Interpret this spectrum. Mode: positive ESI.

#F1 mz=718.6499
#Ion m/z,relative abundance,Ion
69.0708,12,C5H9+
71.0865,11,C5H11+
81.0707,23,C6H9+
95.0863,30,C7H11+
107.0861,12,C8H11+
109.1018,26,C8H13+
121.1017,13,C9H13+
123.1173,12,C9H15+
133.1017,11,C10H13+
135.1173,27,C10H15+
147.1171,47,C11H15+
149.1329,14,C11H17+
161.1328,35,C12H17+
175.1484,18,C13H19+
369.3525,61,C27H45+
370.3558,15,
397.3837,100,C29H49+
398.3875,20,
Annotation: CE 22:4, C49H80O2, [M+NH4]+; cholesteryl ester by its class-specific fragments. Double-bond position and branching are not determined. Elutes at 17.0 min.

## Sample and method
Sample origin: Homo sapiens
Mass spectrometer: Q-Exactive
Preparation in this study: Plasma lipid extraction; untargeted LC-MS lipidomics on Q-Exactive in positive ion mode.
Method: positive mode LC-MS, Q-Exactive
Clinical group: early-stage lung cancer
Material: plasma
Data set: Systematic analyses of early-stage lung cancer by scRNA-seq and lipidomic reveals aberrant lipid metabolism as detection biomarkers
